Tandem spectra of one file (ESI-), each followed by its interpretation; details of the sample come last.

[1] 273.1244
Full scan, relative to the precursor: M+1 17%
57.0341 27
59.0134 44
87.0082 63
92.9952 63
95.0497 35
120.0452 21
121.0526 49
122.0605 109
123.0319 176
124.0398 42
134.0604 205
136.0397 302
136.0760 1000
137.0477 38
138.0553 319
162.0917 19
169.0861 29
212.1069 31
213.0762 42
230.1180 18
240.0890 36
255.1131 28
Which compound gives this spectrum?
The ion is C15H17N2O3-. Retention 7.0 min. Energy setting: 35.
Fragment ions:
m/z 59.0134 C2H3O2-
m/z 87.0082 C3H3O3-
m/z 122.0605 C7H8NO-
m/z 123.0319 C6H5NO2-•
m/z 124.0398 C6H6NO2-
m/z 134.0604 C8H8NO-
m/z 136.0397 C7H6NO2-
m/z 136.0760 C8H10NO-
m/z 138.0553 C7H8NO2-

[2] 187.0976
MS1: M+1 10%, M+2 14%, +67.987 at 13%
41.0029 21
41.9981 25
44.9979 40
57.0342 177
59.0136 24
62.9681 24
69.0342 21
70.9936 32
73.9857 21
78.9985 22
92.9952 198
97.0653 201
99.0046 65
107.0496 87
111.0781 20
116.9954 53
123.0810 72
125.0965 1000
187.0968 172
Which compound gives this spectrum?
C9H15O4-; most likely C9H16O4 as [M-H]-. No structure assigned. Likely class: Fatty Acyls. Retention 7.3 min. Energy setting: 35.
Structure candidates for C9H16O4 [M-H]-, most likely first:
0.30 Azelaic acid, O=C(O)CCCCCCCC(=O)O
0.13 3,4-dimethylheptanedioic acid, CC(CCC(=O)O)C(C)CC(=O)O
0.07 4-methyloctanedioic acid, CC(CCCC(=O)O)CCC(=O)O
0.50 other
Fragment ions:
m/z 57.0342 C3H5O-
m/z 97.0653 C6H9O- loss of C3H6O3
m/z 107.0496 C7H7O- loss of C2H8O3
m/z 123.0810 C8H11O- loss of CH2O2 + H2O
m/z 125.0965 C8H13O- loss of CH2O3
m/z 187.0968 C9H15O4- (precursor)

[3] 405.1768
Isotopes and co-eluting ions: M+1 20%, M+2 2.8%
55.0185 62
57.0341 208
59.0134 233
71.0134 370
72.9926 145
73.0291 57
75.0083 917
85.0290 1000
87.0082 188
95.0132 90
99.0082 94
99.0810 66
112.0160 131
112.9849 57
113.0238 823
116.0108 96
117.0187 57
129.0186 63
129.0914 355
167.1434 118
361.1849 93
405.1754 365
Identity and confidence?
C18H29O10-; most likely C18H30O10 as [M-H]-. No structure assigned. Retention 7.3 min. Energy setting: 35.
Fragment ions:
m/z 55.0185 C3H3O-
m/z 57.0341 C3H5O-
m/z 59.0134 C2H3O2-
m/z 71.0134 C3H3O2-
m/z 72.9926 C2HO3-
m/z 73.0291 C3H5O2-
m/z 75.0083 C2H3O3-
m/z 85.0290 C4H5O2-
m/z 87.0082 C3H3O3-
m/z 95.0132 C5H3O2-
m/z 99.0082 C4H3O3-
m/z 99.0810 C6H11O-
m/z 112.0160 C5H4O3-•
m/z 113.0238 C5H5O3-
m/z 117.0187 C4H5O4-
m/z 129.0186 C5H5O4-
m/z 129.0914 C7H13O2-
m/z 167.1434 C11H19O-
m/z 361.1849 C17H29O8- loss of CO2
m/z 405.1754 C18H29O10- (precursor)

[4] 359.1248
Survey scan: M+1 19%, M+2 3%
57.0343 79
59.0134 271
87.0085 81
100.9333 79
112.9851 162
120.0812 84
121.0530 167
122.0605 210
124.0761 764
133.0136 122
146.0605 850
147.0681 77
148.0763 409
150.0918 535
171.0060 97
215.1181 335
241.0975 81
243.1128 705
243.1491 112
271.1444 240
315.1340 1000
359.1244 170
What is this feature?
C18H19N2O6-; most likely C18H20N2O6 as [M-H]-. No structure assigned. Likely class: Tetrapyrroles and derivatives. Retention 7.1 min. Energy setting: 35.
Structure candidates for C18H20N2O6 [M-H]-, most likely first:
0.12 CC1=C(CCC(=O)O)C(=Cc2[nH]c(C=O)c(C)c2CCC(=O)O)NC1=O (in silico)
0.88 other
Fragment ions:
m/z 57.0343 C3H5O-
m/z 59.0134 C2H3O2-
m/z 87.0085 C3H3O3-
m/z 120.0812 C8H10N-
m/z 121.0530 C7H7NO-•
m/z 122.0605 C7H8NO-
m/z 124.0761 C7H10NO-
m/z 133.0136 C4H5O5-
m/z 146.0605 C9H8NO-
m/z 148.0763 C9H10NO-
m/z 150.0918 C9H12NO-
m/z 215.1181 C13H15N2O-
m/z 241.0975 C14H13N2O2-
m/z 243.1128 C14H15N2O2-
m/z 243.1491 C15H19N2O-
m/z 271.1444 C16H19N2O2- loss of C2O4
m/z 315.1340 C17H19N2O4- loss of CO2
m/z 359.1244 C18H19N2O6- (precursor)

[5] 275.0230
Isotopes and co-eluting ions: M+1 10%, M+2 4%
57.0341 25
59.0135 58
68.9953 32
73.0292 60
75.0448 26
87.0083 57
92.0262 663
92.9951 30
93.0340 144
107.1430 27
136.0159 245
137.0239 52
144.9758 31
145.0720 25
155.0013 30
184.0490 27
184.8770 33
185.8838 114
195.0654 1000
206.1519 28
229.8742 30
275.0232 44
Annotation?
C10H11O7S-; most likely C10H12O7S as [M-H]-. No structure assigned. Likely class: Benzene and substituted derivatives. Retention 7.0 min. Energy setting: 35.
Structure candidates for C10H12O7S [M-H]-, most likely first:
0.12 COCCOC(=O)c1ccc(OS(=O)(=O)O)cc1 (in silico)
0.88 other
Fragment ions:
m/z 59.0135 C2H3O2-
m/z 73.0292 C3H5O2-
m/z 87.0083 C3H3O3-
m/z 92.0262 C6H4O-•
m/z 93.0340 C6H5O-
m/z 136.0159 C7H4O3-•
m/z 137.0239 C7H5O3-
m/z 195.0654 C10H11O4- loss of SO3
m/z 275.0232 C10H11O7S- (precursor)

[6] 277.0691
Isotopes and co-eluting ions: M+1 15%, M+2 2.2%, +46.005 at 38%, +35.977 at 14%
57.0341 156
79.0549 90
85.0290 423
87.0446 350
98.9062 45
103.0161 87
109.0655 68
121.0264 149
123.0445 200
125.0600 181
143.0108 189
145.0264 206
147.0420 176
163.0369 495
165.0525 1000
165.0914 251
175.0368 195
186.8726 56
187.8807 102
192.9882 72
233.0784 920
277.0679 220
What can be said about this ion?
C12H14NaO6-; most likely C12H16O6 as [M+Na-2H]-. No structure assigned. This ion alone may not settle the call. Retention 7.0 min. Energy setting: 35.
Fragment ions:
m/z 57.0341 C3H5O-
m/z 79.0549 C6H7-
m/z 85.0290 C4H5O2-
m/z 87.0446 C4H7O2-
m/z 103.0161 C5H4NaO-
m/z 109.0655 C7H9O-
m/z 121.0264 C5H6NaO2-
m/z 123.0445 C7H7O2-
m/z 125.0600 C7H9O2-
m/z 143.0108 C7H4NaO2-
m/z 145.0264 C7H6NaO2-
m/z 147.0420 C7H8NaO2-
m/z 163.0369 C7H8NaO3-
m/z 165.0525 C7H10NaO3-
m/z 165.0914 C10H13O2-
m/z 175.0368 C8H8NaO3-
m/z 233.0784 C11H14NaO4- loss of CO2
m/z 277.0679 C12H14NaO6- (precursor)

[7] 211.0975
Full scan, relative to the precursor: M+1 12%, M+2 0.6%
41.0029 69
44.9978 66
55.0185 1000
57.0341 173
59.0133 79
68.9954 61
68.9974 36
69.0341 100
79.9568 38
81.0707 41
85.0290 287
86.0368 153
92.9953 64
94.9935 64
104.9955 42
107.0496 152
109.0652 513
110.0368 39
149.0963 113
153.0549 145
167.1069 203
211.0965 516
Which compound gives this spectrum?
The ion is C11H15O4-. Retention 7.0 min. Energy setting: 35.
Fragment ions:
m/z 41.0029 C2HO-
m/z 44.9978 CHO2-
m/z 55.0185 C3H3O-
m/z 57.0341 C3H5O-
m/z 59.0133 C2H3O2-
m/z 69.0341 C4H5O-
m/z 81.0707 C6H9-
m/z 85.0290 C4H5O2-
m/z 107.0496 C7H7O-
m/z 109.0652 C7H9O-
m/z 149.0963 C10H13O- loss of CH2O3
m/z 153.0549 C8H9O3- loss of C3H6O
m/z 167.1069 C10H15O2- loss of CO2
m/z 211.0965 C11H15O4- (precursor)

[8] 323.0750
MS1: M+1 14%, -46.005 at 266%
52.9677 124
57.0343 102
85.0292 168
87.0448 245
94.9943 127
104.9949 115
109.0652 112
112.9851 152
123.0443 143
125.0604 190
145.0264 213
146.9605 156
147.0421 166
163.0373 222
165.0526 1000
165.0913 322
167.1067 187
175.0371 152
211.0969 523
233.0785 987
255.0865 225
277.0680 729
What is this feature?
The ion is C13H16NaO8-. This ion alone may not settle the call. Retention 7.1 min. Energy setting: 35.
Fragment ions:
m/z 57.0343 C3H5O-
m/z 85.0292 C4H5O2-
m/z 87.0448 C4H7O2-
m/z 104.9949 C4H2NaO2-
m/z 109.0652 C7H9O-
m/z 112.9851 C2H2NaO4-
m/z 123.0443 C7H7O2-
m/z 125.0604 C7H9O2-
m/z 145.0264 C7H6NaO2-
m/z 147.0421 C7H8NaO2-
m/z 163.0373 C7H8NaO3-
m/z 165.0526 C7H10NaO3-
m/z 165.0913 C10H13O2-
m/z 167.1067 C10H15O2-
m/z 175.0371 C8H8NaO3-
m/z 211.0969 C11H15O4-
m/z 233.0785 C11H14NaO4- loss of C2H2O4
m/z 255.0865 C12H15O6- loss of CHNaO2
m/z 277.0680 C12H14NaO6- loss of CH2O2

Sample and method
Species: Homo sapiens
Instrument: Thermo Orbitrap Fusion Lumos Tribrid
Study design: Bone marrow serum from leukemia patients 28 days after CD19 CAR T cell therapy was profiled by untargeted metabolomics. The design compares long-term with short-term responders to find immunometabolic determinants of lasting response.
Treatment: CD19 CAR T cell therapy
Clinical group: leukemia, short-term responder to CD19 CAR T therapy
Time: day 28 after CAR T infusion
Material: bone marrow serum
Method: reversed-phase negative
Dataset: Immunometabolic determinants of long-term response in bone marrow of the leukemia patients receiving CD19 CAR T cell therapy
